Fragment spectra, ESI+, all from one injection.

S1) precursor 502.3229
87.0442 6 C4H7O2+
89.0599 29 C4H9O2+
101.0599 6 C5H9O2+
103.0755 17 C5H11O2+
117.0548 100 C5H9O3+
131.0705 29 C6H11O3+
133.0861 13
147.1017 12 C7H15O3+
161.0811 10 C7H13O4+
161.1174 4 C8H17O3+
Annotation?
C22H48NO11+; most likely C22H44O11 as [M+NH4]+. No structure assigned. (p = 0.99). RT = 5.9 min.
Possible structures for C22H44O11 [M+NH4]+ (probability): COC(=O)COCCOCCOCCOCCOCCOCCOCCOCCOC(C)C, p=0.23 | CCOCCOCCOCCOCCOCCOCCOCCOCCOCCC(=O)OC, p=0.18 | CCOC(=O)CCOCCOCCOCCOCCOCCOCCOCCOCCOC, p=0.09 | other, p=0.50

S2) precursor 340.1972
101.0598 83 C5H9O2+
103.0753 3
117.0547 100 C5H9O3+
117.0910 1
131.0703 26 C6H11O3+
145.0860 1
161.0810 8 C7H13O4+
205.1072 2
323.2058 1
What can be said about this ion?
C14H30NO8+; most likely C14H26O8 as [M+NH4]+. No structure assigned. (p = 0.95). RT = 5.5 min.
Possible structures for C14H26O8 [M+NH4]+ (probability): COC(=O)COCCOCCOCCOCCOCC(C)=O (in silico), p=0.13 | COC(=O)CCOCCOCCOCCOCCC(=O)OC, p=0.03 | O=CCCOCCOCCOCCOCCOCCC(=O)O, p=0.03 | other, p=0.81

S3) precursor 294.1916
85.0649 3
87.0443 9 C4H7O2+
97.0649 4 C6H9O+
101.0599 4
115.0756 19 C6H11O2+
145.0862 100 C7H13O3+
195.0918 4
276.1262 3
276.1614 4
276.1977 4
Which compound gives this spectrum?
C13H28NO6+; most likely C13H24O6 as [M+NH4]+. No structure assigned. (p = 0.95). RT = 6.1 min

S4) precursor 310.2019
85.0286 100 C4H5O2+
93.0700 6 C7H9+
101.0599 24 C5H9O2+
115.0755 8 C6H11O2+
121.1013 9 C9H13+
149.0963 7 C10H13O+
157.0498 6 C7H9O4+
167.1069 5 C10H15O2+
251.1281 10 C14H19O4+ loss of C3H9N
310.2029 42 C17H28NO4+ precursor
Best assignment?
[M+H]+ of CAR 10:3, C17H27NO4 (rule-based lipid annotation). RT = 6.2 min

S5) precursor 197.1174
105.0700 33 C8H9+ loss of C3H8O3
109.1013 18 C8H13+ loss of C3H4O3
119.0857 38 C9H11+ loss of C2H6O3
123.0806 23 C8H11O+ loss of C3H6O2
137.0963 100 C9H13O+ loss of C2H4O2
147.0806 23 C10H11O+ loss of CH6O2
151.1120 16 C10H15O+ loss of CH2O2
165.0912 28 C10H13O2+ loss of CH4O
179.1069 25 C11H15O2+ loss of H2O
197.1172 48 C11H17O3+ precursor
Identity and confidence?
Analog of Methyl jasmonate (CCC=CCC1C(=O)CCC1CC(=O)OC); mass difference -28.0313, -C2H4. (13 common, 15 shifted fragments) Ion C11H17O3+, neutral C11H16O3. The formula is firmer than the structure. RT = 6.1 min

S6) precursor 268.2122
83.0857 4 C6H11+
89.0598 100 C4H9O2+
101.0962 14 C6H13O+
107.0704 4
133.0861 35
145.1225 19 C8H17O2+
151.0966 3
177.1124 9
195.1229 17 C8H19O5+ loss of C4H11N
251.1857 53 C12H27O5+ loss of NH3
Which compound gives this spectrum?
Tetraethyleneglycol monobutyl ether, CCCCOCCOCCOCCOCCO; C12H26O5, [M+NH4]+. No standard was run. Likely class: Organooxygen compounds. (p = 0.92). RT = 5.6 min.
Possible structures for C12H26O5 [M+NH4]+ (probability): Tetraethyleneglycol monobutyl ether, CCCCOCCOCCOCCOCCO, p=0.92 | other, p=0.08

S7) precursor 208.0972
80.0498 22 C5H6N+
101.0599 64 C5H9O2+
108.0446 100 C6H6NO+
120.0810 48 C8H10N+ loss of C3H4O3
122.0602 36 C7H8NO+ loss of C4H6O2
148.0757 28 C9H10NO+ loss of C2H4O2
150.0913 25 C9H12NO+ loss of C2H2O2
162.0912 25 C10H12NO+ loss of CH2O2
180.1021 57 C10H14NO2+ loss of CO
208.0951 36 C11H14NO3+ precursor
What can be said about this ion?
Ion formula C11H14NO3+; adduct and structure open. (p = 0.99). RT = 5.9 min.
Possible structures (probability): 5-[2-formyl-5-(hydroxymethyl)pyrrol-1-yl]pentanoic acid, O=Cc1ccc(CO)n1CCCCC(=O)O as [M+H-H2O]+ (in silico), p=0.06 | CC(C)C1C(=O)OCc2ccc(C=O)n21 as [M+H]+, p=0.06 | CC(CC(=O)O)Cn1c(C=O)ccc1CO as [M+H-H2O]+ (in silico), p=0.03 | other, p=0.85

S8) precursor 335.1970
83.0858 12 C6H11+
126.0915 25 C7H12NO+
178.0865 19 C10H12NO2+
210.1129 84 C11H16NO3+
229.1331 9 C14H17N2O+
243.1130 21
257.1291 100 C15H17N2O2+ loss of C3H10O2
285.1239 82
303.1345 50
335.1978 72 C18H27N2O4+ precursor
Annotation?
Ion formula C18H27N2O4+; adduct and structure open. (p = 0.91). RT = 5.9 min

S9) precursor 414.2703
89.0599 37 C4H9O2+
101.0599 7 C5H9O2+
103.0755 35 C5H11O2+
117.0548 100 C5H9O3+
117.0911 10 C6H13O2+
131.0705 12 C6H11O3+
147.1017 19 C7H15O3+
161.1174 11 C8H17O3+
205.1437 8 C10H21O4+
397.2826 7
Annotation?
C18H40NO9+; most likely C18H36O9 as [M+NH4]+. No structure assigned. (p = 0.97). RT = 5.7 min.
Possible structures for C18H36O9 [M+NH4]+ (probability): COC(=O)COCCOCCOCCOCCOCCOCCOC(C)C, p=0.19 | CCOCCOCCOCCOCCOCCOCCOCCC(=O)OC, p=0.08 | other, p=0.73

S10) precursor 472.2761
87.0442 2
89.0598 2
101.0599 51 C5H9O2+
103.0391 5 C4H7O3+
117.0548 100 C5H9O3+
117.0913 2
131.0704 6 C6H11O3+
145.0862 3
161.0811 11 C7H13O4+
472.2767 4 C20H42NO11+ precursor
Annotation?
C20H42NO11+; most likely C20H38O11 as [M+NH4]+. No structure assigned. (p = 0.92). RT = 6.1 min.
Possible structures for C20H38O11 [M+NH4]+ (probability): CCOC(=O)CCOCCOCCOCCOCCOCCOCCOCC(=O)OC, p=0.12 | COC(=O)COCCOCCOCCOCCOCCOCCOCCOCC(C)=O (in silico), p=0.05 | COC(=O)CCCOCCOCCOCCOCCOCCOCCOCC(=O)OC (in silico), p=0.03 | other, p=0.80

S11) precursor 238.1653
87.0443 4
89.0599 4
103.0391 8 C4H7O3+
103.0755 19 C5H11O2+
107.0703 3
117.0548 100 C5H9O3+
179.0925 10 C7H15O5+ loss of C3H9N
206.1177 3
220.1325 3
221.1387 11 C10H21O5+ loss of NH3
Best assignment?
C10H24NO5+; most likely C10H20O5 as [M+NH4]+. No structure assigned. Likely class: Carboxylic acids and derivatives. (p = 0.99). RT = 5.7 min.
Possible structures for C10H20O5 [M+NH4]+ (probability): methyl 2-[2-(2-propan-2-yloxyethoxy)ethoxy]acetate, COC(=O)COCCOCCOC(C)C, p=0.06 | methyl 2-[2-(2-propoxyethoxy)ethoxy]acetate, CCCOCCOCCOCC(=O)OC (in silico), p=0.05 | other, p=0.89

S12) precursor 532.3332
87.0443 16 C4H7O2+
89.0599 72 C4H9O2+
101.0599 100 C5H9O2+
103.0392 11 C4H7O3+
113.0599 14 C6H9O2+
117.0548 8 C5H9O3+
131.0706 6 C6H11O3+
133.0861 47
177.1124 12 C8H17O4+
483.2811 8 C22H43O11+ loss of CH7NO
Which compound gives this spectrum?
C23H50NO12+; most likely C23H46O12 as [M+NH4]+. No structure assigned. (p = 0.95). RT = 5.5 min.
Possible structures for C23H46O12 [M+NH4]+ (probability): COC(=O)CCCOCCOCCOCCOCCOCCOCCOCCOCCOCCO (in silico), p=0.04 | CCOC(=O)CCOCCOCCOCCOCCOCCOCCOCCOCCOCCO, p=0.04 | OCCOCCOCCOCCOCCOCCOCCOCCOCCOCCOCC1CO1, p=0.03 | other, p=0.89

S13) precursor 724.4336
87.0443 11 C4H7O2+
89.0599 56 C4H9O2+
117.0548 100 C5H9O3+
117.0910 3
131.0705 3
133.0861 34
161.0812 10 C7H13O4+
164.0710 2
177.1124 8 C8H17O4+
221.1387 2
What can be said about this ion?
C31H66NO17+; most likely C31H62O17 as [M+NH4]+. No structure assigned. Likely class: Carboxylic acids and derivatives. (p = 0.96). RT = 5.5 min.
Possible structures for C31H62O17 [M+NH4]+ (probability): COC(=O)COCCOCCOCCOCCOCCOCCOCCOCCOCCOCCOCCOCCOCCOCCO, p=0.44 | O=C(O)CCOCCOCCOCCOCCOCCOCCOCCOCCOCCOCCOCCOCCOCCOCCO, p=0.09 | other, p=0.47

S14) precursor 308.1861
85.0286 100 C4H5O2+
101.0599 2
123.0442 6 C7H7O2+
144.1020 2
147.0806 26 C10H11O+
165.0913 22 C10H13O2+
249.1125 31 C14H17O4+ loss of C3H9N
290.1429 1
290.1776 2
308.1868 41 C17H26NO4+ precursor
What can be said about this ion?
Ion formula C17H26NO4+; adduct and structure open. (p = 1.00). RT = 6.3 min

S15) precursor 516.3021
89.0599 2
101.0599 53 C5H9O2+
103.0391 4
117.0548 100 C5H9O3+
117.0910 2
131.0704 3
133.0861 2
145.0862 2
161.0811 11 C7H13O4+
516.3033 3 C22H46NO12+ precursor
Best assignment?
C22H46NO12+; most likely C22H42O12 as [M+NH4]+. No structure assigned. Likely class: Carboxylic acids and derivatives. (p = 0.98). RT = 6.2 min.
Possible structures for C22H42O12 [M+NH4]+ (probability): CCOC(=O)CCOCCOCCOCCOCCOCCOCCOCCOCC(=O)OC, p=0.06 | COC(=O)COCCOCCOCCOCCOCCOCCOCCOCCOCC(C)=O (in silico), p=0.05 | COC(=O)CCCOCCOCCOCCOCCOCCOCCOCCOCC(=O)OC (in silico), p=0.03 | other, p=0.86

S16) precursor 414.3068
89.0599 100 C4H9O2+
103.0391 10 C4H7O3+
103.0755 50 C5H11O2+
117.0548 34 C5H9O3+
117.0911 31 C6H13O2+
147.1017 52 C7H15O3+
161.1175 12 C8H17O3+
175.1331 10 C9H19O3+
205.1437 15 C10H21O4+
397.2815 12
Which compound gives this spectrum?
C19H44NO8+; most likely C19H40O8 as [M+NH4]+. No structure assigned. Likely class: Organooxygen compounds. (p = 0.93). RT = 5.8 min

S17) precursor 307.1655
97.0649 24 C6H9O+
122.0602 41 C7H8NO+
138.0915 43 C8H12NO+
150.0552 67 C8H8NO2+
164.0708 27 C9H10NO2+
223.1084 21 C11H15N2O3+ loss of C5H8O
244.1338 21 C15H18NO2+ loss of CH5NO2
272.1284 44 C16H18NO3+ loss of H2O + NH3
289.1550 100 C16H21N2O3+ loss of H2O
290.1390 29 C16H20NO4+ loss of NH3
Identity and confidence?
Ion formula C16H23N2O4+; adduct and structure open. (p = 0.98). RT = 5.8 min

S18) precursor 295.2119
83.0858 4 C6H11+
89.0599 100 C4H9O2+
101.0963 14 C6H13O+
107.0705 2
133.0862 29
145.1226 11 C8H17O2+
177.1125 4 C8H17O4+
189.1491 2
239.1492 3
295.2125 4 C14H31O6+ precursor
Which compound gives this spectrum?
Ion formula C14H31O6+; adduct and structure open. Likely class: Organooxygen compounds. (p = 1.00). RT = 5.9 min

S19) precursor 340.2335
101.0598 83 C5H9O2+
103.0754 3
117.0547 100 C5H9O3+
117.0912 1
131.0704 26 C6H11O3+
145.0861 1
161.0810 8 C7H13O4+
179.0916 1
205.1071 2
323.2055 1
What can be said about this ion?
C15H34NO7+; most likely C15H30O7 as [M+NH4]+. No structure assigned. (p = 0.99). RT = 5.5 min.
Possible structures for C15H30O7 [M+NH4]+ (probability): CCCCOCCOCCOCCOCCOCC(=O)OC, p=0.08 | CCOCCOCCOCCOCCOCCC(=O)OCC, p=0.04 | other, p=0.88

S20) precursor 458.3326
75.0444 43 C3H7O2+
113.0599 24 C6H9O2+
115.0756 54 C6H11O2+
117.0548 81 C5H9O3+
117.0912 34 C6H13O2+
131.0705 100 C6H11O3+
133.0861 83
173.1176 43 C9H17O3+
191.1280 38 C9H19O4+
441.3062 24 C21H45O9+ loss of NH3
Annotation?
C21H48NO9+; most likely C21H44O9 as [M+NH4]+. No structure assigned. (p = 0.97). RT = 5.7 min

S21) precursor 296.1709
87.0442 12 C4H7O2+
117.0548 20 C5H9O3+
117.0912 8 C6H13O2+
131.0705 40 C6H11O3+
134.0602 3
145.0862 100 C7H13O3+
163.0969 4 C7H15O4+
236.1281 7
278.1409 6
279.1814 8
Identity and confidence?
C12H26NO7+; most likely C12H22O7 as [M+NH4]+. No structure assigned. (p = 0.95). RT = 5.7 min

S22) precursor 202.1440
86.0603 2
86.0966 100 C5H12N+
128.1070 80 C7H14NO+ loss of C3H6O2
160.1334 26 C8H18NO2+ loss of C2H2O
170.1177 91 C9H16NO2+ loss of CH4O
202.1436 4 C10H20NO3+ precursor
Annotation?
C10H20NO3+; most likely C10H19NO3 as [M+H]+. No structure assigned. Likely class: Carboxylic acids and derivatives. (p = 0.99). RT = 6.0 min

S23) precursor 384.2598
87.0442 6 C4H7O2+
101.0599 29 C5H9O2+
103.0391 21 C4H7O3+
103.0755 4
117.0548 100 C5H9O3+
117.0911 7 C6H13O2+
131.0705 50 C6H11O3+
145.0861 9 C7H13O3+
175.0968 6 C8H15O4+
367.2343 4 C17H35O8+ loss of NH3
Best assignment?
C17H38NO8+; most likely C17H34O8 as [M+NH4]+. No structure assigned. Likely class: Carboxylic acids and derivatives. (p = 0.98). RT = 5.8 min

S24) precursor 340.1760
83.0858 31 C6H11+
87.0442 6 C4H7O2+
89.0235 9 C3H5O3+
89.0599 15 C4H9O2+
101.0599 12 C5H9O2+
117.0548 6 C5H9O3+
126.0915 100 C7H12NO+
131.0705 70 C6H11O3+
212.1287 6 C11H18NO3+
340.1778 25 C17H26NO6+ precursor
Which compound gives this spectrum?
Ion formula C17H26NO6+; adduct and structure open. (p = 0.93). RT = 5.7 min

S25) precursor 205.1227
91.0543 8 C7H7+
107.0493 39 C7H7O+ loss of C6H10O
117.0700 27 C9H9+ loss of C4H8O2
119.0857 14 C9H11+ loss of C4H6O2
131.0857 11 C10H11+ loss of C3H6O2
145.1014 11 C11H13+ loss of C2H4O2
159.1171 75 C12H15+ loss of CH2O2
163.0756 100 C10H11O2+ loss of C3H6
177.0912 14 C11H13O2+ loss of C2H4
205.1225 26 C13H17O2+ precursor
What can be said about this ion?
Ion formula C13H17O2+; adduct and structure open. Likely class: Phenylpropanoic acids. May be an in-source fragment. (p = 1.00). RT = 6.2 min

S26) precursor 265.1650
83.0857 5 C6H11+
87.0442 38 C4H7O2+
89.0598 65 C4H9O2+
101.0962 12 C6H13O+
103.0390 100 C4H7O3+
103.0754 37 C5H11O2+
107.0703 6 C4H11O3+
145.1224 21 C8H17O2+
147.1016 28 C7H15O3+
163.0966 23 C7H15O4+
Annotation?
C12H25O6+; most likely C12H24O6 as [M+H]+. No structure assigned. Likely class: Carboxylic acids and derivatives. (p = 0.98). RT = 5.8 min.
Possible structures for C12H24O6 [M+H]+ (probability): 2-[2-[2-(2-butoxyethoxy)ethoxy]ethoxy]acetic acid, CCCCOCCOCCOCCOCC(=O)O, p=0.18 | other, p=0.82

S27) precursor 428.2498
87.0442 2
89.0598 2
101.0599 52 C5H9O2+
103.0391 3
117.0548 100 C5H9O3+
131.0704 7 C6H11O3+
161.0811 12 C7H13O4+
221.1076 2
249.1334 2
428.2484 3 C18H38NO10+ precursor
Best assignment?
C18H38NO10+; most likely C18H34O10 as [M+NH4]+. No structure assigned. (p = 0.94). RT = 5.9 min.
Possible structures for C18H34O10 [M+NH4]+ (probability): COC(=O)COCCOCCOCCOCCOCCOCCOCC(C)=O (in silico), p=0.07 | CCOC(=O)CCOCCOCCOCCOCCOCCOCC(=O)OC, p=0.06 | other, p=0.87

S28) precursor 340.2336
87.0443 4 C4H7O2+
115.0755 3
117.0548 34 C5H9O3+
117.0912 19 C6H13O2+
131.0705 100 C6H11O3+
145.0862 24 C7H13O3+
149.0812 3
175.1331 5 C9H19O3+
189.1125 3
323.2076 6 C15H31O7+ loss of NH3
Annotation?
C15H34NO7+; most likely C15H30O7 as [M+NH4]+. No structure assigned. (p = 0.98). RT = 6.0 min

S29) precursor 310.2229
87.0443 14 C4H7O2+
103.0392 12 C4H7O3+
103.0755 12 C5H11O2+
131.0705 38 C6H11O3+
145.0862 100 C7H13O3+
145.1226 10 C8H17O2+
147.1017 13 C7H15O3+
163.0969 13 C7H15O4+
265.1657 12 C12H25O6+ loss of C2H7N
292.1575 10
What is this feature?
C14H32NO6+; most likely C14H28O6 as [M+NH4]+. No structure assigned. (p = 0.93). RT = 5.8 min

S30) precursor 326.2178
87.0442 13 C4H7O2+
89.0598 45 C4H9O2+
101.0962 18 C6H13O+
103.0390 100 C4H7O3+
103.0753 89 C5H11O2+
121.0859 9 C5H13O3+
133.0859 11
145.1223 21 C8H17O2+
207.1228 10 C9H19O5+
309.1910 17 C14H29O7+ loss of NH3
Annotation?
C14H32NO7+; most likely C14H28O7 as [M+NH4]+. No structure assigned. (p = 0.99). RT = 6.0 min.
Possible structures for C14H28O7 [M+NH4]+ (probability): 2-[2-[2-[2-(2-butoxyethoxy)ethoxy]ethoxy]ethoxy]acetic acid, CCCCOCCOCCOCCOCCOCC(=O)O, p=0.28 | other, p=0.72

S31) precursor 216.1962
75.0444 1
83.0858 1
90.0551 2
97.1013 1
104.0708 21 C4H10NO2+
142.1593 73 C9H20N+ loss of C3H6O2
174.9870 2
181.1227 1
198.2219 17
216.1962 100 C12H26NO2+ precursor
What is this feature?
C12H26NO2+; most likely C12H25NO2 as [M+H]+. No structure assigned. Likely class: Carboxylic acids and derivatives. (p = 0.97). RT = 6.0 min

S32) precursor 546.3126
87.0443 50 C4H7O2+
89.0599 8 C4H9O2+
99.0443 46 C5H7O2+
103.0392 10 C4H7O3+
117.0548 100 C5H9O3+
131.0705 26 C6H11O3+
133.0861 5
161.0812 10 C7H13O4+
175.0969 7 C8H15O4+
546.3162 5 C23H48NO13+ precursor
What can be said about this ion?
C23H48NO13+; most likely C23H44O13 as [M+NH4]+. No structure assigned. Likely class: Carboxylic acids and derivatives. (p = 0.99). RT = 5.9 min.
Possible structures for C23H44O13 [M+NH4]+ (probability): COC(=O)CCOCCOCCOCCOCCOCCOCCOCCOCCOCCC(=O)O, p=0.18 | COC(=O)CCOCCOCCOCCOCCOCCOCCOCCOCCOCC(=O)OC, p=0.06 | other, p=0.76

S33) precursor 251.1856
83.0857 5 C6H11+
89.0598 100 C4H9O2+
101.0961 12 C6H13O+
107.0703 4 C4H11O3+
133.0859 27
145.1223 11 C8H17O2+
151.0965 3 C6H15O4+
177.1123 5 C8H17O4+ loss of C4H10O
195.1227 8 C8H19O5+ loss of C4H8
251.1856 9 C12H27O5+ precursor
What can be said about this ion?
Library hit: Tetraethyleneglycol monobutyl ether; C12H26O5; [M+H]+; C(COCCOCCOCCCC)OCCO. RT = 5.6 min

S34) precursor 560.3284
89.0599 3
101.0599 57 C5H9O2+
103.0390 3
117.0548 100 C5H9O3+
117.0910 2
131.0704 2
133.0860 2
145.0861 2
161.0811 10 C7H13O4+
560.3304 4 C24H50NO13+ precursor
Identity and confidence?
C24H50NO13+; most likely C24H46O13 as [M+NH4]+. No structure assigned. Likely class: Carboxylic acids and derivatives. (p = 0.99). RT = 6.3 min.
Possible structures for C24H46O13 [M+NH4]+ (probability): CCOC(=O)CCOCCOCCOCCOCCOCCOCCOCCOCCOCC(=O)OC, p=0.09 | COC(=O)CCCOCCOCCOCCOCCOCCOCCOCCOCCOCC(=O)OC (in silico), p=0.04 | COC(=O)COCCOCCOCCOCCOCCOCCOCCOCCOCCOCC(C)=O (in silico), p=0.03 | other, p=0.84

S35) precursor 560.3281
87.0442 6 C4H7O2+
89.0600 18 C4H9O2+
101.0600 7 C5H9O2+
103.0753 5 C5H11O2+
113.0603 4
117.0548 100 C5H9O3+
133.0861 10
147.1024 3
161.0814 13 C7H13O4+
560.3327 30 C24H50NO13+ precursor
Which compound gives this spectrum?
C24H50NO13+; most likely C24H46O13 as [M+NH4]+. No structure assigned. (p = 0.92). RT = 5.6 min.
Possible structures for C24H46O13 [M+NH4]+ (probability): CCOC(=O)CCOCCOCCOCCOCCOCCOCCOCCOCCOCC(=O)OC, p=0.10 | COC(=O)CCCOCCOCCOCCOCCOCCOCCOCCOCCOCC(=O)OC (in silico), p=0.04 | COC(=O)COCCOCCOCCOCCOCCOCCOCCOCCOCCOCC(C)=O (in silico), p=0.03 | other, p=0.83

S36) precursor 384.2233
87.0442 2
101.0598 55 C5H9O2+
103.0390 2
103.0754 2
117.0547 100 C5H9O3+
131.0704 10 C6H11O3+
145.0861 2
161.0810 12 C7H13O4+
249.1335 3
384.2212 2 C16H34NO9+ precursor
Identity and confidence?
C16H34NO9+; most likely C16H30O9 as [M+NH4]+. No structure assigned. (p = 0.94). RT = 5.8 min.
Possible structures for C16H30O9 [M+NH4]+ (probability): CCOC(=O)CCOCCOCCOCCOCCOCC(=O)OC, p=0.10 | COC(=O)COCCOCCOCCOCCOCCOCC(C)=O (in silico), p=0.05 | other, p=0.85

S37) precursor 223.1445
83.0858 9 C6H11+
96.0445 8 C5H6NO+
98.0602 18 C5H8NO+
126.0915 22 C7H12NO+ loss of C5H7NO
136.0759 9 C8H10NO+ loss of C4H9NO
150.0916 8 C9H12NO+ loss of C3H7NO
163.1119 6 C11H15O+ loss of CH4N2O
178.1229 8 C11H16NO+ loss of CH3NO
205.1205 6
223.1450 100 C12H19N2O2+ precursor
Which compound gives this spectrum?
Ion formula C12H19N2O2+; adduct and structure open. (p = 0.98). RT = 6.0 min

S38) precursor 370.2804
101.0598 5 C5H9O2+
103.0391 7 C4H7O3+
103.0755 37 C5H11O2+
117.0548 100 C5H9O3+
117.0912 18 C6H13O2+
131.0705 14 C6H11O3+
145.0861 7 C7H13O3+
161.0811 19 C7H13O4+
161.1174 14 C8H17O3+
353.2542 9 C17H37O7+ loss of NH3
Identity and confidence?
C17H40NO7+; most likely C17H36O7 as [M+NH4]+. No structure assigned. (p = 0.97). RT = 5.6 min

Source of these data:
Source given for the study: environmental samples
Mass spectrometer: Q Exactive
Material: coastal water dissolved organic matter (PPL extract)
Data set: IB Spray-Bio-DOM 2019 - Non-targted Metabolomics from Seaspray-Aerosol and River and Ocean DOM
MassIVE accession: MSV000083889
